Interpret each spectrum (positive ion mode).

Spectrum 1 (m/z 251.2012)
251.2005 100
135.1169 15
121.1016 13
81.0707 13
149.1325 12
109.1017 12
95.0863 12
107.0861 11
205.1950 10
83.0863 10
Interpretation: Ion C16H27O2+, likely [M+H]+ of C16H26O2; structure open. Elutes at 66.4 min.
Peak formulas, by exact mass: 251.2005 C16H27O2+ (precursor); 149.1325 C11H17+; 135.1169 C10H15+; 121.1016 C9H13+; 109.1017 C8H13+; 107.0861 C8H11+; 95.0863 C7H11+; 83.0863 C6H11+; 81.0707 C6H9+

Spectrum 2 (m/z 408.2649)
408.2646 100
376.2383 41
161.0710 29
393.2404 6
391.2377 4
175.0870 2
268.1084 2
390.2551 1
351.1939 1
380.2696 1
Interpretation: Not annotated. Elutes at 66.4 min.

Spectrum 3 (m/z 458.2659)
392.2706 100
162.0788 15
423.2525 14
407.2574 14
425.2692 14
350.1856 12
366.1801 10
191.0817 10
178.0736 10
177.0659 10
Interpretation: No confident match or formula. Elutes at 66.4 min.

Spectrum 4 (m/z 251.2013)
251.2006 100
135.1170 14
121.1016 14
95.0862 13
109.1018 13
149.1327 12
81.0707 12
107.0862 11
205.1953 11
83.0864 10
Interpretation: Ion C16H27O2+, likely [M+H]+ of C16H26O2; structure open. Elutes at 66.3 min.
Peak formulas, by exact mass: 251.2006 C16H27O2+ (precursor); 149.1327 C11H17+; 135.1170 C10H15+; 121.1016 C9H13+; 109.1018 C8H13+; 107.0862 C8H11+; 95.0862 C7H11+; 83.0864 C6H11+; 81.0707 C6H9+

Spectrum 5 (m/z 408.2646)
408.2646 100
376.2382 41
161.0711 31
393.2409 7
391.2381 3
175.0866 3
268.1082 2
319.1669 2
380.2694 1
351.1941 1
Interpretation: Unassigned. Elutes at 66.5 min.

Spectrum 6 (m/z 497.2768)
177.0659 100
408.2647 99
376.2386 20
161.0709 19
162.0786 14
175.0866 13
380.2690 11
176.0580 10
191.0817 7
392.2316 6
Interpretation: Not annotated. Elutes at 66.4 min.

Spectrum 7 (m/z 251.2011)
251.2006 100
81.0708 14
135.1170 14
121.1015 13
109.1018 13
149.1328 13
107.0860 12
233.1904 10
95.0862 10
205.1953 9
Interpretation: Ion C16H27O2+, likely [M+H]+ of C16H26O2; structure open. Elutes at 66.4 min.
Peak formulas, by exact mass: 251.2006 C16H27O2+ (precursor); 233.1904 C16H25O+ loss of H2O; 149.1328 C11H17+; 135.1170 C10H15+; 121.1015 C9H13+; 109.1018 C8H13+; 107.0860 C8H11+; 95.0862 C7H11+; 81.0708 C6H9+

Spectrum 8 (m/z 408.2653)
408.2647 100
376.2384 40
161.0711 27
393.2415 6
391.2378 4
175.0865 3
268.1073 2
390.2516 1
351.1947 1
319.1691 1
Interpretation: Unassigned. Elutes at 66.3 min.

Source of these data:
Sample origin: Streptomyces coelicolor
MS platform: Diones UltiMate 3000
Study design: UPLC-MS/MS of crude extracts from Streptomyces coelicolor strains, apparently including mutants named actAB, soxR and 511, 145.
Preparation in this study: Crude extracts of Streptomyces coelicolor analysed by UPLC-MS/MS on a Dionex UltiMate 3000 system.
Data set: Streptomyces data August 2019
